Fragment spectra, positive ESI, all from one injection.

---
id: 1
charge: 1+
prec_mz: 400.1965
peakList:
  173.0961: 20  # C12H13O+
  203.1067: 21  # C13H15O2+
  233.1172: 20  # C14H17O3+
  241.1227: 26  # C16H17O2+
  245.1173: 26
  259.1335: 36  # C16H19O3+
  273.1130: 22  # C16H17O4+
  273.1491: 26  # C17H21O3+
  287.1284: 40  # C17H19O4+
  291.1234: 27  # C16H19O5+
  301.1442: 37  # C18H21O4+ (loss of CH9NO4)
  305.1028: 27  # C16H17O6+ (loss of C3H13NO2)
  305.1391: 43  # C17H21O5+ (loss of C2H9NO3)
  315.1233: 21  # C18H19O5+ (loss of CH11NO3)
  319.1181: 22  # C17H19O6+ (loss of C2H11NO2)
  319.1548: 59  # C18H23O5+ (loss of CH7NO3)
  329.1389: 23  # C19H21O5+ (loss of H9NO3)
  333.1342: 37  # C18H21O6+ (loss of CH9NO2)
  337.1285: 26  # C17H21O7+ (loss of C2H9NO)
  337.1656: 36  # C18H25O6+ (loss of CH5NO2)
  347.1493: 65  # C19H23O6+ (loss of 2 H2O + NH3)
  347.1866: 46
  351.1449: 26  # C18H23O7+ (loss of CH7NO)
  365.1225: 33
  365.1606: 100  # C19H25O7+ (loss of H2O + NH3)
  365.1975: 21
  383.1329: 24
  383.1709: 39  # C19H27O8+ (loss of NH3)
Assignment: Ion C19H30NO8+, likely [M+NH4]+ of C19H26O8; structure open. Estimated probability 0.96. RT = 5.8 min

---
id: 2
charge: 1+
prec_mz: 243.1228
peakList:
  91.0542: 3
  105.0699: 2
  109.1012: 2
  119.0856: 8  # C9H11+
  123.0804: 3
  137.0598: 3
  137.0961: 3
  147.0804: 62  # C10H11O+ (loss of C2H8O4)
  151.0754: 3
  165.0910: 100  # C10H13O2+ (loss of C2H6O3)
  166.0944: 2
  175.0754: 3
  183.1017: 6  # C10H15O3+ (loss of C2H4O2)
  193.0859: 17  # C11H13O3+ (loss of CH6O2)
  211.0965: 18  # C11H15O4+ (loss of CH4O)
  225.1118: 2
Assignment: Ion C12H19O5+, likely [M+H]+ of C12H18O5; structure open. Estimated probability 0.96. RT = 5.9 min

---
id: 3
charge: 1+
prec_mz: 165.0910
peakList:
  91.0542: 11  # C7H7+ (loss of C3H6O2)
  105.0699: 2
  109.1012: 3
  117.0699: 3
  119.0856: 36  # C9H11+ (loss of CH2O2)
  120.0525: 3
  137.0598: 3
  137.0960: 3
  147.0804: 100  # C10H11O+ (loss of H2O)
  165.0912: 32  # C10H13O2+ (precursor)
Assignment: Ion formula C10H13O2+; adduct and structure open. Estimated probability 1.00. RT = 5.9 min

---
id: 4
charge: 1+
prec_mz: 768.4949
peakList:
  81.0700: 6  # C6H9+
  87.0442: 16  # C4H7O2+
  89.0598: 100  # C4H9O2+
  99.0442: 2
  99.0806: 13  # C6H11O+
  113.0963: 4  # C7H13O+
  131.0705: 5  # C6H11O3+
  133.0860: 72  # C6H13O3+
  143.1067: 6  # C8H15O2+
  175.0966: 3
  177.1124: 13  # C8H17O4+
  187.1334: 3
  195.1228: 2
  221.1388: 2
  231.1598: 3
  239.1486: 3
Assignment: Ion C34H74NO17+, likely [M+NH4]+ of C34H70O17; structure open. Estimated probability 0.92. RT = 6.0 min.
Chance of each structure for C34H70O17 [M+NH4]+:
  CCC(CO)(COCCOCCOCCOCCOCCOCCOCCO)COCCOCCOCCOCCOCCOCCOCCO (in silico) 7%
  CCC(COCCOCCOCCOCCO)(COCCOCCOCCOCCOCCO)COCCOCCOCCOCCOCCO (in silico) 4%
  none of these 89%

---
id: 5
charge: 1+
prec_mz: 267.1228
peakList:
  107.0856: 5  # C8H11+
  109.0649: 4
  119.0856: 4  # C9H11+
  121.1012: 3
  123.0805: 3
  125.0961: 3
  133.1013: 5  # C10H13+
  137.0598: 4
  145.1012: 5  # C11H13+
  147.0804: 5  # C10H11O+
  161.0962: 10  # C11H13O+
  165.0547: 13  # C9H9O3+
  165.0911: 7  # C10H13O2+
  175.1118: 4  # C12H15O+ (loss of C2H4O4)
  189.0911: 12  # C12H13O2+ (loss of C2H6O3)
  189.1272: 6  # C13H17O+ (loss of CH2O4)
  193.0495: 18  # C10H9O4+ (loss of C4H10O)
  203.1067: 9  # C13H15O2+ (loss of CH2O2 + H2O)
  203.1431: 5
  207.1015: 14  # C12H15O3+ (loss of C2H4O2)
  211.0601: 3
  221.1173: 17  # C13H17O3+ (loss of CH2O2)
  221.1516: 4
  225.1121: 6  # C12H17O4+ (loss of C2H2O)
  231.1017: 12  # C14H15O3+ (loss of 2 H2O)
  249.1123: 100  # C14H17O4+ (loss of H2O)
  249.1480: 5
  267.1225: 32  # C14H19O5+ (precursor)
Assignment: Ion C14H19O5+, likely [M+H]+ of C14H18O5; structure open. Estimated probability 0.90. RT = 6.0 min

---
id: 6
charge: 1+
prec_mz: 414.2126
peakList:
  89.0598: 58  # C4H9O2+
  127.0754: 41  # C7H11O2+
  245.1176: 34
  259.0969: 32
  273.1124: 38
  273.1487: 33  # C17H21O3+
  287.1278: 36  # C17H19O4+
  291.1230: 33
  301.1073: 45  # C17H17O5+
  301.1439: 59  # C18H21O4+
  305.1385: 34  # C17H21O5+
  315.1594: 44  # C19H23O4+ (loss of CH9NO4)
  319.1177: 58  # C17H19O6+ (loss of C3H13NO2)
  319.1543: 44  # C18H23O5+ (loss of C2H9NO3)
  329.1389: 32  # C19H21O5+ (loss of CH11NO3)
  333.1331: 51  # C18H21O6+ (loss of C2H11NO2)
  333.1699: 59  # C19H25O5+ (loss of CH7NO3)
  343.1542: 33  # C20H23O5+ (loss of H9NO3)
  347.1122: 37
  347.1495: 40  # C19H23O6+ (loss of CH9NO2)
  351.1440: 59  # C18H23O7+ (loss of C2H9NO)
  361.1271: 44
  361.1651: 77  # C20H25O6+ (loss of 2 H2O + NH3)
  365.1229: 48
  379.1382: 82
  379.1759: 100  # C20H27O7+ (loss of H2O + NH3)
  397.1492: 54
  397.1872: 38
Assignment: Ion C20H32NO8+, likely [M+NH4]+ of C20H28O8; structure open. Estimated probability 0.98. RT = 6.0 min

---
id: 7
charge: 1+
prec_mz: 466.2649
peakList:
  81.0701: 13  # C6H9+
  85.0286: 14  # C4H5O2+
  95.0856: 16  # C7H11+
  102.0551: 11  # C4H8NO2+
  107.0855: 12  # C8H11+
  113.0232: 15  # C5H5O3+
  117.0546: 10  # C5H9O3+
  131.0338: 14  # C5H7O4+
  155.0340: 15  # C7H7O4+
  173.0448: 11  # C7H9O5+
  173.1326: 12  # C13H17+
  208.1694: 15  # C13H22NO+
  214.1803: 10  # C12H24NO2+
  240.1964: 19  # C14H26NO2+
  258.2065: 70  # C14H28NO3+
  276.2171: 100  # C14H30NO4+
  300.2170: 17  # C16H30NO4+
  318.2283: 13  # C16H32NO5+
  341.2194: 21  # C18H31NO5+•
  385.1652: 13
  403.1768: 13
  412.2322: 11  # C21H34NO7+ (loss of 3 H2O)
  413.1543: 13
  430.2441: 14  # C21H36NO8+ (loss of 2 H2O)
  431.1711: 22
  448.2552: 17  # C21H38NO9+ (loss of H2O)
  449.1859: 19
  466.2662: 88  # C21H40NO10+ (precursor)
Assignment: Precursor ion composition C21H40NO10+; no structure assigned. RT = 6.0 min

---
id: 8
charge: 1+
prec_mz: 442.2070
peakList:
  87.0442: 100  # C4H7O2+
  89.0598: 12  # C4H9O2+
  113.0598: 10  # C6H9O2+
  131.0704: 37  # C6H11O3+
  219.1221: 21  # C10H19O5+
  241.1230: 8  # C16H17O2+
  269.1177: 8
  273.1126: 8
  283.1335: 9  # C18H19O3+
  287.1282: 8
  301.1440: 10  # C18H21O4+
  307.1754: 15  # C14H27O7+
  311.1282: 8  # C19H19O4+
  315.1232: 9  # C18H19O5+
  329.1392: 17  # C19H21O5+
  333.1340: 7  # C18H21O6+
  343.1546: 10  # C20H23O5+ (loss of CH9NO4)
  347.1125: 9  # C18H19O7+ (loss of C3H13NO2)
  347.1498: 14  # C19H23O6+ (loss of C2H9NO3)
  357.1340: 9  # C20H21O6+ (loss of CH11NO3)
  361.1654: 16  # C20H25O6+ (loss of CH7NO3)
  375.1449: 14  # C20H23O7+ (loss of CH9NO2)
  379.1762: 11  # C20H27O7+ (loss of CH5NO2)
  389.1600: 18  # C21H25O7+ (loss of 2 H2O + NH3)
  393.1561: 11
  407.1318: 9
  407.1713: 24  # C21H27O8+ (loss of H2O + NH3)
  425.1889: 11
Assignment: Ion formula C21H32NO9+; adduct and structure open. Estimated probability 0.99. RT = 6.0 min

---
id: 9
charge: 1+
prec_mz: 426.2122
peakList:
  99.0441: 100  # C5H7O2+
  117.0547: 25  # C5H9O3+
  241.1229: 23
  257.1179: 23
  271.1330: 24
  285.1124: 23
  285.1487: 30  # C18H21O3+
  299.1281: 29  # C18H19O4+
  303.1230: 24
  313.1073: 25  # C18H17O5+
  313.1439: 38  # C19H21O4+
  317.1384: 26  # C18H21O5+
  327.1594: 39  # C20H23O4+ (loss of CH9NO4)
  331.1178: 36  # C18H19O6+ (loss of C3H13NO2)
  331.1545: 39  # C19H23O5+ (loss of C2H9NO3)
  345.1331: 42  # C19H21O6+ (loss of C2H11NO2)
  345.1703: 56  # C20H25O5+ (loss of CH7NO3)
  355.1540: 23  # C21H23O5+ (loss of H9NO3)
  359.1499: 26  # C20H23O6+ (loss of CH9NO2)
  363.1437: 45  # C19H23O7+ (loss of C2H9NO)
  363.1810: 34  # C20H27O6+ (loss of CH5NO2)
  373.1653: 65  # C21H25O6+ (loss of 2 H2O + NH3)
  377.1228: 31
  377.1610: 25
  391.1374: 70
  391.1761: 95  # C21H27O7+ (loss of H2O + NH3)
  409.1489: 49
  409.1873: 39
Assignment: Ion C21H32NO8+, likely [M+NH4]+ of C21H28O8; structure open. Estimated probability 0.97. RT = 6.0 min

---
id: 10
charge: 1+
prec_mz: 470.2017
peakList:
  89.0598: 13  # C4H9O2+
  99.0441: 100  # C5H7O2+
  99.0805: 15  # C6H11O+
  269.1173: 11
  283.1327: 13
  287.1278: 10  # C17H19O4+
  297.1128: 13
  311.1278: 11  # C19H19O4+
  315.1229: 12
  329.1387: 14  # C19H21O5+
  339.1224: 11  # C20H19O5+
  339.1593: 10  # C21H23O4+
  343.1174: 10  # C19H19O6+
  343.1541: 12  # C20H23O5+
  357.1332: 20  # C20H21O6+
  357.1705: 10  # C21H25O5+
  371.1482: 12  # C21H23O6+ (loss of CH9NO4)
  375.1440: 25  # C20H23O7+ (loss of C2H9NO3)
  385.1245: 11
  389.1593: 22  # C21H25O7+ (loss of CH7NO3)
  403.1371: 17
  407.1724: 13
  417.1461: 23
  417.1935: 14
  421.1480: 17
  435.1613: 39
  435.2594: 15
  453.1760: 15  # C22H29O10+ (loss of NH3)
Assignment: Ion C22H32NO10+, likely [M+NH4]+ of C22H28O10; structure open. Estimated probability 0.92. RT = 6.0 min

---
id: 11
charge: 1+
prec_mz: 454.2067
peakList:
  227.1077: 23  # C15H15O2+
  241.1230: 23  # C16H17O2+
  253.1236: 23
  257.1177: 24  # C16H17O3+
  267.1380: 22
  271.1332: 22  # C17H19O3+
  285.1489: 22  # C18H21O3+
  295.1333: 31  # C19H19O3+
  299.1281: 28
  313.1438: 38  # C19H21O4+
  327.1228: 27  # C19H19O5+
  327.1599: 30  # C20H23O4+
  341.1390: 46  # C20H21O5+
  345.1333: 23  # C19H21O6+
  355.1545: 34  # C21H23O5+ (loss of CH9NO4)
  359.1117: 26
  359.1497: 44  # C20H23O6+ (loss of C2H9NO3)
  369.1335: 25  # C21H21O6+ (loss of CH11NO3)
  373.1647: 56  # C21H25O6+ (loss of CH7NO3)
  377.1634: 27
  387.1448: 32  # C21H23O7+ (loss of CH9NO2)
  391.1378: 25
  391.1763: 37  # C21H27O7+ (loss of CH5NO2)
  401.1573: 59
  405.1608: 30
  419.1294: 25
  419.1707: 100  # C22H27O8+ (loss of H2O + NH3)
  437.1879: 55
Assignment: Ion C22H32NO9+, likely [M+NH4]+ of C22H28O9; structure open. Estimated probability 0.94. RT = 6.0 min

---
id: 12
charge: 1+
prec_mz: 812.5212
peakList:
  81.0701: 5  # C6H9+
  87.0442: 18  # C4H7O2+
  89.0598: 100  # C4H9O2+
  99.0805: 13  # C6H11O+
  113.0961: 6  # C7H13O+
  131.0704: 5  # C6H11O3+
  133.0860: 73  # C6H13O3+
  143.1068: 5  # C8H15O2+
  175.0970: 3
  177.1123: 16  # C8H17O4+
  187.1328: 3
  221.1384: 2
  231.1594: 3
  239.1489: 3
Assignment: Ion C36H78NO18+, likely [M+NH4]+ of C36H74O18; structure open. Estimated probability 0.91. RT = 6.0 min.
Chance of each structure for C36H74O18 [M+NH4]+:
  CCC(COCCOCCOCCOCCOCCO)(COCCOCCOCCOCCOCCO)COCCOCCOCCOCCOCCO 30%
  CCC(COCCOCCOCCOCCO)(COCCOCCOCCOCCO)COCCOCCOCCOCCOCCOCCOCCO (in silico) 5%
  CCC(CO)(COCCOCCOCCOCCOCCOCCOCCO)COCCOCCOCCOCCOCCOCCOCCOCCO (in silico) 4%
  none of these 61%

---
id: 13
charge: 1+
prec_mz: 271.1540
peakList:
  93.0700: 17  # C7H9+
  105.0699: 29  # C8H9+
  107.0856: 17  # C8H11+
  119.0856: 51  # C9H11+
  121.1012: 17  # C9H13+
  133.0649: 21  # C9H9O+
  133.1012: 34  # C10H13+
  135.0805: 19  # C9H11O+
  137.0961: 39  # C9H13O+
  147.0805: 34  # C10H11O+
  151.0755: 32  # C9H11O2+
  161.0598: 26
  161.0962: 53  # C11H13O+
  163.0754: 20
  165.0547: 26
  165.0911: 100  # C10H13O2+
  179.0705: 46
  179.1066: 34  # C11H15O2+ (loss of C3H8O3)
  189.0910: 19  # C12H13O2+ (loss of C2H10O3)
  193.0860: 42  # C11H13O3+ (loss of C3H10O2)
  193.1223: 35  # C12H17O2+ (loss of C2H6O3)
  207.0656: 26
  207.1015: 39  # C12H15O3+ (loss of C2H8O2)
  211.0965: 34  # C11H15O4+ (loss of C3H8O)
  221.0816: 23
  221.1170: 25  # C13H17O3+ (loss of CH6O2)
  239.0915: 64
  239.1281: 53  # C13H19O4+ (loss of CH4O)
Assignment: Ion C14H23O5+, likely [M+H]+ of C14H22O5; structure open. Estimated probability 0.94. RT = 6.0 min

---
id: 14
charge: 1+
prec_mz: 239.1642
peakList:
  79.0544: 15  # C6H7+
  81.0700: 9  # C6H9+
  91.0543: 10  # C7H7+
  93.0700: 11  # C7H9+
  95.0856: 29  # C7H11+
  97.0649: 33  # C6H9O+
  99.0805: 13  # C6H11O+
  105.0700: 14  # C8H9+
  109.1013: 17  # C8H13+
  113.0597: 24  # C6H9O2+
  119.0856: 27  # C9H11+
  123.0805: 15  # C8H11O+
  125.0598: 16  # C7H9O2+
  127.1118: 14  # C8H15O+
  133.1012: 15  # C10H13+
  137.0961: 28  # C9H13O+
  147.0804: 9
  151.0755: 10  # C9H11O2+ (loss of C5H12O)
  155.1067: 23  # C9H15O2+ (loss of C5H8O)
  161.0962: 11  # C11H13O+ (loss of C3H10O2)
  161.1326: 12  # C12H17+ (loss of C2H6O3)
  175.1482: 16  # C13H19+ (loss of CH2O2 + H2O)
  177.1275: 17  # C12H17O+ (loss of C2H6O2)
  179.1066: 10  # C11H15O2+ (loss of C3H8O)
  193.1587: 100  # C13H21O+ (loss of CH2O2)
  221.1212: 8
  221.1537: 76  # C14H21O2+ (loss of H2O)
  239.1641: 42  # C14H23O3+ (precursor)
Assignment: Ion formula C14H23O3+; adduct and structure open. Estimated probability 1.00. RT = 6.1 min

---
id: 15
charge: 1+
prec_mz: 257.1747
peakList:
  79.0544: 24  # C6H7+
  81.0701: 8  # C6H9+
  85.1013: 9  # C6H13+
  91.0542: 5  # C7H7+
  93.0699: 6  # C7H9+
  95.0856: 19  # C7H11+
  97.0648: 22  # C6H9O+
  99.0804: 14  # C6H11O+
  105.0699: 7  # C8H9+
  109.0648: 8  # C7H9O+
  109.1012: 10  # C8H13+
  111.0441: 7  # C6H7O2+
  113.0597: 16  # C6H9O2+
  113.0961: 8  # C7H13O+
  119.0855: 17  # C9H11+
  123.0804: 12  # C8H11O+
  125.0597: 10  # C7H9O2+
  127.1117: 10  # C8H15O+
  133.1012: 9  # C10H13+
  137.0961: 14  # C9H13O+
  151.0755: 7
  155.1067: 20  # C9H15O2+
  161.1326: 9  # C12H17+ (loss of C2H8O4)
  175.1482: 19  # C13H19+ (loss of CH6O4)
  179.1068: 6  # C11H15O2+ (loss of C3H10O2)
  193.1587: 100  # C13H21O+ (loss of CH2O2 + H2O)
  221.1537: 69  # C14H21O2+ (loss of 2 H2O)
  239.1642: 26  # C14H23O3+ (loss of H2O)
Assignment: Ion formula C14H25O4+; adduct and structure open. Estimated probability 1.00. RT = 6.1 min

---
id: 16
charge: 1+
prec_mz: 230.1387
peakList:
  83.0494: 4  # C5H7O+
  93.0700: 3
  95.0857: 3
  107.0856: 6  # C8H11+
  110.0966: 3
  115.0754: 66  # C6H11O2+
  135.0805: 17  # C9H11O+ (loss of C2H9NO3)
  138.0634: 2
  138.0914: 100  # C8H12NO+ (loss of C3H8O3)
  153.0912: 7  # C9H13O2+ (loss of C2H7NO2)
  157.1224: 3
  163.0754: 13  # C10H11O2+ (loss of CH9NO2)
  166.0863: 51  # C9H12NO2+ (loss of C2H8O2)
  167.1067: 14  # C10H15O2+ (loss of CH5NO2)
  170.0368: 29
  170.1174: 9  # C9H16NO2+ (loss of C2H4O2)
  181.0862: 4  # C10H13O3+ (loss of CH7NO)
  195.0652: 3
  195.1017: 17  # C11H15O3+ (loss of H2O + NH3)
  195.1376: 2
  198.0316: 54
  198.1122: 6  # C10H16NO3+ (loss of CH4O)
  199.0967: 5  # C10H15O4+ (loss of CH5N)
  213.1123: 14  # C11H17O4+ (loss of NH3)
  216.0323: 2
  230.1387: 69  # C11H20NO4+ (precursor)
Assignment: Ion formula C11H20NO4+; adduct and structure open. Estimated probability 0.99. RT = 6.1 min

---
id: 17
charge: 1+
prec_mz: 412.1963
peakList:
  203.1068: 18  # C13H15O2+
  215.1069: 18  # C14H15O2+
  229.1221: 20  # C15H17O2+
  243.1381: 20  # C16H19O2+
  253.1229: 21  # C17H17O2+
  257.1173: 22
  271.1330: 34  # C17H19O3+
  285.1125: 17  # C17H17O4+
  285.1487: 27  # C18H21O3+
  289.1437: 21  # C17H21O4+
  299.1279: 38  # C18H19O4+
  303.1230: 18  # C17H19O5+
  303.1592: 24  # C18H23O4+
  313.1436: 31  # C19H21O4+ (loss of CH9NO4)
  317.1388: 42  # C18H21O5+ (loss of C2H9NO3)
  331.1542: 56  # C19H23O5+ (loss of CH7NO3)
  335.1495: 26  # C18H23O6+ (loss of C2H7NO2)
  345.1336: 34  # C19H21O6+ (loss of CH9NO2)
  349.1277: 17  # C18H21O7+ (loss of C2H9NO)
  349.1651: 43  # C19H25O6+ (loss of CH5NO2)
  359.1489: 56  # C20H23O6+ (loss of 2 H2O + NH3)
  359.1867: 18
  363.1446: 29  # C19H23O7+ (loss of CH7NO)
  377.1211: 19
  377.1599: 100  # C20H25O7+ (loss of H2O + NH3)
  377.1979: 16
  395.1320: 16
  395.1706: 69  # C20H27O8+ (loss of NH3)
Assignment: Ion C20H30NO8+, likely [M+NH4]+ of C20H26O8; structure open. Estimated probability 0.96. RT = 6.1 min

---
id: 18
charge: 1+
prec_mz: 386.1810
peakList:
  190.1591: 24  # C13H20N+
  203.1069: 26  # C13H15O2+
  217.1226: 22  # C14H17O2+
  231.1021: 35
  231.1378: 22  # C15H19O2+
  245.1175: 42  # C15H17O3+
  259.0967: 27  # C15H15O4+
  259.1331: 27  # C16H19O3+
  263.1281: 30  # C15H19O4+
  273.1123: 45  # C16H17O4+
  273.1485: 22  # C17H21O3+
  277.1073: 24  # C15H17O5+
  277.1435: 27  # C16H21O4+
  287.1278: 26  # C17H19O4+ (loss of CH9NO4)
  291.1229: 59  # C16H19O5+ (loss of C2H9NO3)
  301.1072: 23  # C17H17O5+ (loss of CH11NO3)
  305.1386: 58  # C17H21O5+ (loss of CH7NO3)
  305.1745: 27
  309.1336: 28  # C16H21O6+ (loss of C2H7NO2)
  319.1177: 50  # C17H19O6+ (loss of CH9NO2)
  319.1545: 23
  323.1492: 57  # C17H23O6+ (loss of CH5NO2)
  333.1330: 46  # C18H21O6+ (loss of 2 H2O + NH3)
  333.1700: 38
  337.1284: 53  # C17H21O7+ (loss of CH7NO)
  351.1438: 100  # C18H23O7+ (loss of H2O + NH3)
  351.1809: 43
  369.1546: 55  # C18H25O8+ (loss of NH3)
Assignment: Ion formula C18H28NO8+; adduct and structure open. Estimated probability 1.00. RT = 6.2 min

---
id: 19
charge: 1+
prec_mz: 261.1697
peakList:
  81.0337: 10  # C5H5O+
  81.0701: 8  # C6H9+
  91.0542: 6  # C7H7+
  95.0492: 6  # C6H7O+
  95.0855: 12  # C7H11+
  99.0441: 8  # C5H7O2+
  99.0804: 6  # C6H11O+
  105.0699: 10  # C8H9+
  107.0855: 5  # C8H11+
  109.1012: 7  # C8H13+
  113.0960: 4  # C7H13O+
  115.0390: 6  # C5H7O3+
  119.0856: 5  # C9H11+
  123.1168: 6  # C9H15+
  127.0390: 14  # C6H7O3+
  129.0547: 5  # C6H9O3+
  133.1012: 34  # C10H13+
  141.1274: 25  # C9H17O+
  147.1168: 17  # C11H15+
  151.1118: 30  # C10H15O+
  165.1275: 100  # C11H17O+ (loss of C2H8O4)
  169.1223: 19  # C10H17O2+ (loss of C3H8O3)
  175.1118: 8  # C12H15O+ (loss of CH10O4)
  193.1224: 9  # C12H17O2+ (loss of CH8O3)
  197.0808: 4
  211.0976: 6
  211.1328: 20  # C12H19O3+ (loss of CH6O2)
  225.1486: 17  # C13H21O3+ (loss of 2 H2O)
Assignment: Ion C13H25O5+, likely [M+H]+ of C13H24O5; structure open. Estimated probability 0.97. RT = 6.2 min

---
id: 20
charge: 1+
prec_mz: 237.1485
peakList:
  91.0543: 4  # C7H7+
  93.0700: 7  # C7H9+
  99.0442: 5  # C5H7O2+
  105.0699: 6  # C8H9+
  107.0855: 6  # C8H11+
  109.0649: 6  # C7H9O+
  117.0699: 5  # C9H9+
  119.0856: 5  # C9H11+
  121.0649: 10  # C8H9O+
  121.1012: 5  # C9H13+
  123.0805: 5  # C8H11O+
  131.0856: 10  # C10H11+
  133.1013: 6  # C10H13+
  135.0806: 9  # C9H11O+
  137.0598: 7  # C8H9O2+
  145.1012: 5  # C11H13+ (loss of C3H8O3)
  149.0963: 7  # C10H13O+ (loss of C4H8O2)
  159.0808: 6  # C11H11O+ (loss of C3H10O2)
  159.1170: 27  # C12H15+ (loss of C2H6O3)
  163.0755: 23  # C10H11O2+ (loss of C4H10O)
  173.1327: 5  # C13H17+ (loss of CH2O2 + H2O)
  177.0911: 17  # C11H13O2+ (loss of C3H8O)
  177.1273: 11  # C12H17O+ (loss of C2H4O2)
  181.0860: 14  # C10H13O3+ (loss of C4H8)
  191.1067: 6  # C12H15O2+ (loss of C2H6O)
  205.0856: 9
  219.1376: 13  # C14H19O2+ (loss of H2O)
  237.1486: 100  # C14H21O3+ (precursor)
Assignment: Ion C14H21O3+, likely [M+H]+ of C14H20O3; structure open. Estimated probability 0.89. RT = 6.2 min

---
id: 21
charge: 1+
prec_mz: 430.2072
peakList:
  99.0441: 71  # C5H7O2+
  215.1073: 38  # C14H15O2+
  229.1226: 41  # C15H17O2+
  231.1019: 38  # C14H15O3+
  257.1175: 51
  271.1330: 49  # C17H19O3+
  275.1279: 53
  285.1123: 43  # C17H17O4+
  289.1438: 49  # C17H21O4+
  299.1281: 50  # C18H19O4+
  303.1227: 55  # C17H19O5+
  317.1386: 82  # C18H21O5+
  321.1335: 46  # C17H21O6+
  331.1545: 47  # C19H23O5+ (loss of CH9NO4)
  335.1126: 51  # C17H19O7+ (loss of C3H13NO2)
  335.1493: 70  # C18H23O6+ (loss of C2H9NO3)
  345.1334: 52  # C19H21O6+ (loss of CH11NO3)
  349.1278: 46  # C18H21O7+ (loss of C2H11NO2)
  349.1649: 63  # C19H25O6+ (loss of CH7NO3)
  353.1599: 42  # C18H25O7+ (loss of C2H7NO2)
  363.1444: 89  # C19H23O7+ (loss of CH9NO2)
  367.1382: 41  # C18H23O8+ (loss of C2H9NO)
  367.1760: 46  # C19H27O7+ (loss of CH5NO2)
  377.1596: 78  # C20H25O7+ (loss of 2 H2O + NH3)
  381.1168: 47
  381.1552: 58  # C19H25O8+ (loss of CH7NO)
  395.1319: 51
  395.1706: 100  # C20H27O8+ (loss of H2O + NH3)
Assignment: Ion C20H32NO9+, likely [M+NH4]+ of C20H28O9; structure open. Estimated probability 0.98. RT = 6.3 min

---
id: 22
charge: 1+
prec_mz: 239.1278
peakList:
  85.0285: 76  # C4H5O2+
  93.0700: 31  # C7H9+
  95.0856: 68  # C7H11+
  97.0649: 51  # C6H9O+
  107.0856: 64  # C8H11+
  109.1013: 79  # C8H13+
  119.0856: 48  # C9H11+
  121.0649: 30  # C8H9O+
  123.0441: 44  # C7H7O2+
  125.0598: 31  # C7H9O2+
  125.0962: 95  # C8H13O+
  133.1012: 36  # C10H13+
  137.0962: 95  # C9H13O+
  139.0754: 100  # C8H11O2+
  147.1169: 35  # C11H15+ (loss of C2H4O4)
  151.0392: 47  # C8H7O3+ (loss of C5H12O)
  153.0910: 33  # C9H13O2+ (loss of C4H6O2)
  161.0962: 71  # C11H13O+ (loss of C2H6O3)
  163.0754: 36  # C10H11O2+ (loss of C3H8O2)
  165.0912: 41  # C10H13O2+ (loss of C3H6O2)
  175.1119: 33  # C12H15O+ (loss of CH2O2 + H2O)
  179.1067: 79  # C11H15O2+ (loss of C2H4O2)
  183.0653: 33  # C9H11O4+ (loss of C4H8)
  193.1224: 33  # C12H17O2+ (loss of CH2O2)
  203.1068: 33  # C13H15O2+ (loss of 2 H2O)
  221.1178: 92  # C13H17O3+ (loss of H2O)
  221.1534: 96
  239.1272: 83  # C13H19O4+ (precursor)
Assignment: Ion C13H19O4+, likely [M+H]+ of C13H18O4; structure open. Estimated probability 0.94. RT = 6.3 min

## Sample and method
Source given for the study: environmental samples
Instrument: Q Exactive
Study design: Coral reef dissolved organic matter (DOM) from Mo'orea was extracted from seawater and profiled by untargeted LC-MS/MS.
Method: Q Exactive LC-MS/MS, PPL extract
Material: seawater DOM (PPL extract)
Setting: coral reef, Mo'orea
Study: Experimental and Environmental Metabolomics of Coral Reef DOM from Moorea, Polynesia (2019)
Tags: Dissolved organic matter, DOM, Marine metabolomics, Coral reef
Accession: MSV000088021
